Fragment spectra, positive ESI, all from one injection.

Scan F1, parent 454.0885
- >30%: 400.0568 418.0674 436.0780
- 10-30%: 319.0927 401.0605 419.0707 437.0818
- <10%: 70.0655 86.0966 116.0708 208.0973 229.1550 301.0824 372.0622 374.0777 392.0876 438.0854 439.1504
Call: Unassigned. Observed at 3.0 min.

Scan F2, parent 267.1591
- >30%: 209.1176 [C12H17O3+ (C3H6O lost)] 267.1592 [precursor]
- 10-30%: 99.0442 [C5H7O2+] 101.0599 [C5H9O2+] 121.1014 [C9H13+] 149.0963 [C10H13O+] 167.1069 [C10H15O2+] 191.1070 [C12H15O2+ (C3H8O2 lost)] 210.1209 225.9562 243.9668 249.1487 [C15H21O3+ (H2O lost)]
- <10%: 107.0857 [C8H11+] 123.0806 [C8H11O+] 125.0600 [C7H9O2+] 189.1278 [C13H17O+ (C2H6O3 lost)] 231.1382 [C15H19O2+ (2 H2O lost)] 248.9721
Call: Composition C15H23O4+; not identified further. Estimated probability 1.00. Observed at 3.0 min.

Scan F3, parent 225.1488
- >30%: 207.1384 [C13H19O2+ (H2O lost)]
- 10-30%: 71.0495 [C4H7O+] 93.0700 [C7H9+] 99.0442 [C5H7O2+] 137.0965 [C9H13O+ (C4H8O2 lost)] 149.0964 [C10H13O+ (C3H8O2 lost)] 189.1277 [C13H17O+ (2 H2O lost)] 208.1419
- <10%: 95.0857 [C7H11+] 105.0701 [C8H9+] 107.0857 [C8H11+] 109.1015 [C8H13+] 121.0651 [C8H9O+] 136.0398 165.0550 165.1276 [C11H17O+ (C2H4O2 lost)] 206.0815 225.1487 [precursor]
Call: Ion C13H21O3+, likely [M+H]+ of C13H20O3; structure open. Estimated probability 0.89. Observed at 3.0 min.

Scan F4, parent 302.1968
- >30%: 209.1176 [C12H17O3+ (C3H11NO2 lost)] 267.1594 [C15H23O4+ (H2O + NH3 lost)]
- 10-30%: 167.1069 [C10H15O2+] 180.1022 249.1487 [C15H21O3+ (2 H2O + NH3 lost)] 268.1628
- <10%: 86.0966 99.0441 [C5H7O2+] 101.0599 [C5H9O2+] 121.1015 [C9H13+] 123.0807 [C8H11O+] 163.1119 [C11H15O+] 191.1070 [C12H15O2+] 197.1176 [C11H17O3+] 207.1383 [C13H19O2+ (C2H9NO3 lost)] 210.1207 231.1383 [C15H19O2+ (H9NO3 lost)] 286.0711
Call: Ion C15H28NO5+, likely [M+NH4]+ of C15H24O5; structure open. Estimated probability 0.98. Observed at 3.0 min.

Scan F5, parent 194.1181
- >30%: 194.1180 [precursor]
- 10-30%: 81.0337 [C5H5O+] 86.0965 [C5H12N+] 109.0286 [C6H5O2+ (C5H11N lost)] 112.0759 [C6H10NO+ (C5H6O lost)]
- <10%: 58.0656 [C3H8N+] 69.0702 [C5H9+] 83.0493 [C5H7O+] 84.0809 [C5H10N+] 89.0598 93.0699 [C7H9+] 107.0857 [C8H11+ (C3H5NO2 lost)] 121.1014 [C9H13+ (C2H3NO2 lost)] 133.0862 135.0443 [C8H7O2+ (C3H9N lost)] 135.1171 [C10H15+ (CHNO2 lost)] 148.1123 [C10H14N+ (CH2O2 lost)] 166.1229 [C10H16NO+ (CO lost)]
Call: Composition C11H16NO2+; not identified further. Estimated probability 0.98. Observed at 3.0 min.
Chance of each structure for C11H15NO2 [M+H]+: 2-(furan-2-yl)-1-piperidin-1-ylethanone, O=C(Cc1ccco1)N1CCCCC1 (0.45); other (0.55)

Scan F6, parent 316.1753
- >30%: 99.0442 [C5H7O2+] 183.1020 [C10H15O3+] 283.1543
- 10-30%: 71.0495 [C4H7O+] 86.0965 95.0856 [C7H11+] 107.0493 [C7H7O+] 116.0708 133.0652 [C9H9O+] 155.1068 [C9H15O2+] 165.0912 [C10H13O2+] 263.1642 281.1747 299.1032
- <10%: 111.0807 [C7H11O+] 123.0808 [C8H11O+] 137.0966 [C9H13O+] 281.1390 [C15H21O5+ (H2O + NH3 lost)]
Call: Ion C15H26NO6+, likely [M+NH4]+ of C15H22O6; structure open. Estimated probability 0.98. Observed at 3.1 min.

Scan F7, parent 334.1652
- >30%: 133.0651 [C9H9O+] 281.1175 [C18H17O3+ (2 H2O + NH3 lost)]
- 10-30%: 89.0599 107.0493 [C7H7O+] 160.0759 [C10H10NO+] 187.0757 [C12H11O2+] 205.0864 [C12H13O3+] 210.1128 [C11H16NO3+] 263.1069 [C18H15O2+ (H9NO3 lost)] 282.1211
- <10%: 120.0811 133.0861 137.0600 [C8H9O2+] 145.0651 [C10H9O+] 161.0599 [C10H9O2+] 315.1711 316.0820 318.2068
Call: Ion C18H24NO5+, likely [M+NH4]+ of C18H20O5; structure open. Estimated probability 0.93. Observed at 3.1 min.

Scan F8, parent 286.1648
- >30%: 81.0337 [C5H5O+] 116.0709 125.0601 [C7H9O2+] 163.1119 [C11H15O+] 209.1176 [C12H17O3+ (C2H7NO2 lost)] 251.1280 [C14H19O4+ (H2O + NH3 lost)] 268.0971 268.1333 269.1387 [C14H21O5+ (NH3 lost)]
- 10-30%: 70.0655 97.0649 [C6H9O+] 101.0598 [C5H9O2+] 111.0808 [C7H11O+] 123.0806 [C8H11O+] 127.0757 [C7H11O2+] 181.1226 [C11H17O2+] 233.1178 [C14H17O3+ (2 H2O + NH3 lost)] 249.1850
Call: Composition C14H24NO5+; not identified further. Estimated probability 0.96. Observed at 3.1 min.

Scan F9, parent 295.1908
- >30%: 93.0700 [C7H9+] 95.0856 [C7H11+] 99.0442 [C5H7O2+] 99.0806 [C6H11O+] 107.0856 [C8H11+] 109.0651 [C7H9O+] 111.0806 [C7H11O+] 119.0858 [C9H11+] 121.0650 [C8H9O+] 123.0807 [C8H11O+] 125.0600 [C7H9O2+] 125.0964 [C8H13O+] 127.0756 [C7H11O2+] 133.1015 [C10H13+] 135.0806 [C9H11O+] 137.0967 [C9H13O+] 159.1170 [C12H15+] 295.1886 [precursor]
Call: The ion is best explained as C17H27O4+. Observed at 3.1 min.

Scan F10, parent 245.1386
- >30%: 121.1015 [C9H13+] 139.1121 [C9H15O+] 163.1119 [C11H15O+ (CH6O4 lost)] 227.1280 [C12H19O4+ (H2O lost)] 245.1386 [precursor]
- 10-30%: 79.0545 [C6H7+] 81.0701 [C6H9+] 93.0700 [C7H9+] 95.0856 [C7H11+] 107.0858 [C8H11+] 111.1170 [C8H15+] 119.0858 [C9H11+] 135.1172 [C10H15+] 145.1015 [C11H13+] 167.1070 [C10H15O2+ (C2H6O3 lost)] 169.0861 [C9H13O3+ (C3H8O2 lost)] 181.1226 [C11H17O2+ (CH2O2 + H2O lost)] 185.1176 [C10H17O3+ (C2H4O2 lost)]
Call: Level 4: C12H21O5+. Observed at 3.1 min.

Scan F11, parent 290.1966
- >30%: 67.0547 [C5H7+] 71.0495 [C4H7O+] 81.0702 [C6H9+] 93.0702 [C7H9+] 95.0857 [C7H11+] 97.0650 [C6H9O+] 99.0442 [C5H7O2+] 109.0651 [C7H9O+] 109.1016 [C8H13+] 119.0861 [C9H11+] 121.1016 [C9H13+] 123.0807 [C8H11O+] 133.1016 [C10H13+] 135.0810 [C9H11O+] 228.0660 237.1493 [C14H21O3+ (2 H2O + NH3 lost)] 272.0555
- 10-30%: 209.1545 [C13H21O2+ (CH7NO3 lost)]
Call: Composition C14H28NO5+; not identified further. Estimated probability 0.95. Observed at 3.2 min.

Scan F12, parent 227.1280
- >30%: 93.0700 [C7H9+] 95.0856 [C7H11+] 107.0856 [C8H11+] 109.1014 [C8H13+] 121.1014 [C9H13+] 123.0806 [C8H11O+] 163.1118 [C11H15O+ (CH2O2 + H2O lost)] 167.0705 [C9H11O3+ (C3H8O lost)]
- 10-30%: 69.0703 [C5H9+] 71.0494 [C4H7O+] 81.0701 [C6H9+] 118.0653 119.0857 [C9H11+] 135.1170 [C10H15+ (C2H4O4 lost)] 139.1122 [C9H15O+ (C3H4O3 lost)] 149.0964 [C10H13O+ (C2H6O3 lost)] 151.1119 [C10H15O+ (C2H4O3 lost)] 209.1537
Call: Composition C12H19O4+; not identified further. Estimated probability 1.00. May be an in-source fragment of F10. Observed at 3.2 min.

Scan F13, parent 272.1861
- >30%: 70.0655 [C4H8N+] 116.0708 [C5H10NO2+] 148.0760 [C9H10NO+] 233.0786
- 10-30%: 97.0649 [C6H9O+] 99.0441 [C5H7O2+] 130.0866 [C6H12NO2+] 254.1752 [C14H24NO3+ (H2O lost)] 272.1859 [precursor]
- <10%: 84.0810 [C5H10N+] 86.0966 [C5H12N+] 95.0856 [C7H11+] 123.0808 [C8H11O+] 130.0502 [C5H8NO3+] 187.0872 227.1185 255.1133 256.2273
Call: Composition C14H26NO4+; not identified further. Estimated probability 0.99. Observed at 3.2 min.

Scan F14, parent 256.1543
- >30%: 95.0856 [C7H11+] 101.0598 [C5H9O2+] 121.1015 [C9H13+] 129.0550 [C6H9O3+] 149.0600 181.1225 [C11H17O2+ (C2H5NO2 lost)] 183.1019 [C10H15O3+ (C3H7NO lost)] 221.1174 [C13H17O3+ (H2O + NH3 lost)] 223.1331 239.1279 [C13H19O4+ (NH3 lost)] 241.1437
- 10-30%: 89.0598 [C4H9O2+] 93.0701 [C7H9+] 99.0444 [C5H7O2+] 111.0809 [C7H11O+] 123.0808 [C8H11O+] 163.1119 [C11H15O+ (C2H7NO3 lost)] 203.1072 [C13H15O2+ (2 H2O + NH3 lost)]
Call: Composition C13H22NO4+; not identified further. Estimated probability 0.99. Observed at 3.2 min.

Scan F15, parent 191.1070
- >30%: 128.0196 131.0859 [C10H11+ (C2H4O2 lost)] 133.1015 [C10H13+ (C2H2O2 lost)] 145.1015 [C11H13+ (CH2O2 lost)] 163.1118 [C11H15O+ (CO lost)] 173.0963 [C12H13O+ (H2O lost)] 191.1070 [precursor]
- 10-30%: 67.0546 [C5H7+] 81.0701 [C6H9+] 93.0700 [C7H9+ (C5H6O2 lost)] 105.0701 [C8H9+ (C4H6O2 lost)] 107.0857 [C8H11+ (C4H4O2 lost)] 119.0857 [C9H11+ (C3H4O2 lost)] 121.1014 [C9H13+ (C3H2O2 lost)] 135.1171 [C10H15+ (C2O2 lost)] 147.1170 [C11H15+ (CO2 lost)] 149.0963 [C10H13O+ (C2H2O lost)] 173.1327
Call: Composition C12H15O2+; not identified further. Estimated probability 1.00. Observed at 3.3 min.

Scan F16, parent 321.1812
- >30%: 108.0809 [C7H10N+] 126.0916 [C7H12NO+] 150.0916 [C9H12NO+] 168.1021 [C9H14NO2+] 178.0866 [C10H12NO2+] 275.1756 [C16H23N2O2+ (CH2O2 lost)] 303.1705 [C17H23N2O3+ (H2O lost)]
- 10-30%: 83.0857 [C6H11+] 136.0761 [C8H10NO+] 169.1054 196.0973 [C10H14NO3+]
- <10%: 55.0548 [C4H7+] 151.0948 233.1650 [C14H21N2O+ (C3H4O3 lost)] 276.1791 293.1863 [C16H25N2O3+ (CO lost)] 304.1742 321.1813 [precursor]
Call: Composition C17H25N2O4+; not identified further. Estimated probability 1.00. Observed at 3.4 min.

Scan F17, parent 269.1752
- >30%: 123.0807 [C8H11O+] 183.1020 [C10H15O3+ (C5H10O lost)] 225.1022 233.1540 [C15H21O2+ (2 H2O lost)]
- 10-30%: 71.0495 [C4H7O+] 81.0701 [C6H9+] 93.0700 [C7H9+] 95.0856 [C7H11+] 107.0857 [C8H11+] 109.1014 [C8H13+] 119.0856 [C9H11+] 121.1014 [C9H13+] 127.1120 [C8H15O+] 137.0964 [C9H13O+] 145.1017 [C11H13+] 165.0913 [C10H13O2+] 251.1639 [C15H23O3+ (H2O lost)] 269.1756 [precursor]
Call: Composition C15H25O4+; not identified further. Estimated probability 1.00. Observed at 3.4 min.

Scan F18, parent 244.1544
- >30%: 95.0856 [C7H11+] 155.1069 [C9H15O2+ (C3H7NO2 lost)]
- 10-30%: 90.0550 [C3H8NO2+] 109.1014 [C8H13+] 119.0858 [C9H11+] 137.0964 [C9H13O+]
- <10%: 55.0548 67.0546 [C5H7+] 69.0339 71.0494 [C4H7O+] 85.0286 [C4H5O2+] 86.0966 [C5H12N+] 93.0700 [C7H9+] 96.0890 99.0441 113.0599 156.1102 169.0860 [C9H13O3+ (C3H9NO lost)]
Call: Composition C12H22NO4+; not identified further. Estimated probability 1.00. Observed at 3.4 min.

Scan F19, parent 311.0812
- >30%: 108.0445 [C6H6NO+] 156.0116 [C6H6NO2S+] 156.0769 [C6H10N3O2+] 311.0811 [precursor]
- 10-30%: 92.0495 [C6H6N+] 218.0232 [C6H8N3O4S+ (C6H7N lost)] 245.1035 [C12H13N4O2+ (H2O2S lost)]
- <10%: 68.0498 109.0479 110.0602 [C6H8NO+] 127.0504 [C5H7N2O2+] 154.0613 [C6H8N3O2+] 155.0692 157.0150 157.0801 173.0587 230.0800 246.1073
Call: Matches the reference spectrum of Sulfadimethoxine. Formula C12H14N4O4S, ion [M+H]+, structure COc1cc(NS(=O)(=O)c2ccc(N)cc2)nc(OC)n1. Ambiguous: Sulfadoxine (COc1ncnc(NS(=O)(=O)c2ccc(N)cc2)c1OC) fits too. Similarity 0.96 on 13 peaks. Observed at 3.4 min.

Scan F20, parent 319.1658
- >30%: 148.0760 [C9H10NO+] 166.0865 [C9H12NO2+] 194.0818 [C10H12NO3+]
- 10-30%: 150.0916 [C9H12NO+] 168.1021 [C9H14NO2+] 273.1598 [C16H21N2O2+ (CH2O2 lost)]
- <10%: 95.0856 [C7H11+] 108.0809 [C7H10N+] 126.0916 [C7H12NO+] 136.0760 [C8H10NO+] 160.0428 167.0899 167.1070 [C10H15O2+] 178.0865 [C10H12NO2+] 231.1491 [C14H19N2O+ (C3H4O3 lost)] 291.1700 [C16H23N2O3+ (CO lost)] 301.1552 [C17H21N2O3+ (H2O lost)] 303.1715
Call: Ion C17H23N2O4+, likely [M+H]+ of C17H22N2O4; structure open. Estimated probability 0.79. Observed at 3.4 min.

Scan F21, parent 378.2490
- >30%: 59.0496 [C3H7O+]
- 10-30%: 89.0598 [C4H9O2+] 235.1443
- <10%: 55.0548 [C4H7+] 81.0701 [C6H9+] 83.0493 [C5H7O+] 85.0649 [C5H9O+] 93.0701 [C7H9+] 95.0856 [C7H11+] 101.0597 [C5H9O2+] 107.0858 [C8H11+] 109.0649 [C7H9O+] 109.1014 [C8H13+] 123.0807 [C8H11O+] 125.0964 [C8H13O+] 133.0862 [C6H13O3+] 143.1068 [C8H15O2+] 167.0816
Call: Ion C18H36NO7+, likely [M+NH4]+ of C18H32O7; structure open. Estimated probability 0.96. Observed at 3.5 min.

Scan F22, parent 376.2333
- >30%: 59.0496 [C3H7O+] 83.0856 [C6H11+] 111.0806 [C7H11O+] 125.0964 [C8H13O+] 279.1318
- 10-30%: 93.0701 [C7H9+] 95.0491 [C6H7O+] 95.0855 [C7H11+] 99.0442 [C5H7O2+] 107.0857 [C8H11+] 109.0650 [C7H9O+] 143.0710 [C7H11O3+] 153.0912 [C9H13O2+] 175.0968 [C8H15O4+] 231.1230 [C11H19O5+] 245.1384 [C12H21O5+] 341.1967 [C18H29O6+ (H2O + NH3 lost)] 359.2067 [C18H31O7+ (NH3 lost)]
Call: Composition C18H34NO7+; not identified further. Estimated probability 1.00. Observed at 3.5 min.

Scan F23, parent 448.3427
- >30%: 430.3318 [C27H44NO3+ (H2O lost)] 431.3351
- 10-30%: 128.0709 [C6H10NO2+] 161.1326 [C12H17+] 255.2108 [C19H27+] 273.2214 [C19H29O+] 448.3423 [precursor]
- <10%: 100.0764 [C5H10NO+] 121.0649 140.1074 147.1170 156.1020 [C8H14NO2+] 159.1168 256.2143 274.2247 383.2947 [C26H39O2+ (CH7NO2 lost)] 429.3196 432.3381
Call: Composition C27H46NO4+; not identified further. Likely class: Steroids and steroid derivatives. Estimated probability 1.00. Observed at 3.5 min.

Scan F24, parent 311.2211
- >30%: 107.0857 [C8H11+] 109.1014 [C8H13+] 123.0807 [C8H11O+] 125.0964 [C8H13O+] 127.1120 [C8H15O+] 155.1069 [C9H15O2+] 156.0114 156.0768 175.1485 [C13H19+] 189.1278 193.1593 [C13H21O+] 211.1697 [C13H23O2+] 275.2007 [C18H27O2+ (2 H2O lost)]
- 10-30%: 71.0495 [C4H7O+] 99.0442 [C5H7O2+] 99.0805 [C6H11O+] 105.0701 [C8H9+] 293.2114 [C18H29O3+ (H2O lost)]
Call: Composition C18H31O4+; not identified further. Estimated probability 1.00. Observed at 3.5 min.

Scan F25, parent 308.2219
- >30%: 308.2223 [precursor]
- 10-30%: 290.2115 [C18H28NO2+ (H2O lost)]
- <10%: 83.0494 [C5H7O+] 86.0966 [C5H12N+] 99.0440 [C5H7O2+] 107.0856 [C8H11+] 119.0857 [C9H11+] 120.0809 [C8H10N+] 121.1014 [C9H13+] 123.0807 [C8H11O+] 123.1171 [C9H15+] 125.0963 [C8H13O+] 126.1279 [C8H16N+] 133.1016 [C10H13+] 145.1014 [C11H13+] 263.0814 291.1957 [C18H27O3+ (NH3 lost)] 291.2153
Call: Composition C18H30NO3+; not identified further. Estimated probability 1.00. Observed at 3.5 min.

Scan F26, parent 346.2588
- >30%: 107.0857 [C8H11+] 127.1120 [C8H15O+] 155.1069 [C9H15O2+] 193.1592 211.1696 [C13H23O2+] 275.2008 [C18H27O2+ (H9NO3 lost)] 293.2113 [C18H29O3+ (2 H2O + NH3 lost)] 311.2218 [C18H31O4+ (H2O + NH3 lost)]
- 10-30%: 59.0496 [C3H7O+] 85.0649 [C5H9O+] 93.0700 [C7H9+] 109.1014 [C8H13+] 123.0806 [C8H11O+] 125.0964 [C8H13O+] 133.1015 [C10H13+] 175.1485 [C13H19+] 189.1277 [C13H17O+] 312.2255
Call: Ion C18H36NO5+, likely [M+NH4]+ of C18H32O5; structure open. Estimated probability 0.92. Observed at 3.6 min.

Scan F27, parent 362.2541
- >30%: 81.0701 [C6H9+] 86.0966 93.0700 [C7H9+] 95.0856 [C7H11+] 121.1015 [C9H13+] 125.0965 [C8H13O+] 139.1122 [C9H15O+] 151.0758 [C9H11O2+] 185.1177 [C10H17O3+] 203.1285 [C10H19O4+] 273.1852 [C18H25O2+ (H11NO4 lost)] 291.1957 [C18H27O3+ (H9NO3 lost)] 309.2062 [C18H29O4+ (2 H2O + NH3 lost)]
- 10-30%: 109.1014 [C8H13+] 111.0806 [C7H11O+] 119.0857 [C9H11+] 123.0806 [C8H11O+] 189.1125 [C9H17O4+]
Call: Composition C18H36NO6+; not identified further. Estimated probability 1.00. Observed at 3.7 min.

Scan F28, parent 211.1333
- >30%: 105.0337 [C7H5O+] 149.0600 [C9H9O2+ (C3H10O lost)]
- 10-30%: 99.0442 [C5H7O2+] 107.0856 [C8H11+] 119.0859 [C9H11+ (C3H8O3 lost)] 133.1015 [C10H13+ (C2H6O3 lost)] 135.1172 [C10H15+ (C2H4O3 lost)] 147.1171 [C11H15+ (CH2O2 + H2O lost)] 151.1120 [C10H15O+ (C2H4O2 lost)] 175.1485
- <10%: 71.0495 [C4H7O+] 73.0399 81.0701 [C6H9+] 93.0700 [C7H9+] 95.0856 [C7H11+] 121.1015 [C9H13+ (C3H6O3 lost)] 123.1172 [C9H15+ (C3H4O3 lost)] 150.0632
Call: Composition C12H19O3+; not identified further. Estimated probability 0.98. Observed at 3.7 min.

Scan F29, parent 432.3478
- >30%: 414.3371 [C27H44NO2+ (H2O lost)] 432.3477 [precursor]
- 10-30%: 140.1074 [C8H14NO+] 162.1279 [C11H16N+] 415.3409
- <10%: 84.0810 [C5H10N+] 95.0856 [C7H11+] 98.0966 [C6H12N+] 107.0857 [C8H11+] 112.0759 [C6H10NO+] 112.1124 126.1281 [C8H16N+] 161.1326 [C12H17+] 163.1311 255.2112 [C19H27+] 273.2215 [C19H29O+] 274.2249 396.3267 [C27H42NO+ (2 H2O lost)]
Call: Ion C27H46NO3+, likely [M+H]+ of C27H45NO3; structure open. Likely class: Steroids and steroid derivatives. Estimated probability 0.96. Observed at 3.7 min.

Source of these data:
Organism: Homo sapiens
Mass spectrometer: Q Exactive
Study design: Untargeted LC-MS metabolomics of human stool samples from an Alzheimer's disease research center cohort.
Material: stool
Data set: U19 Stanford ADRC Samples
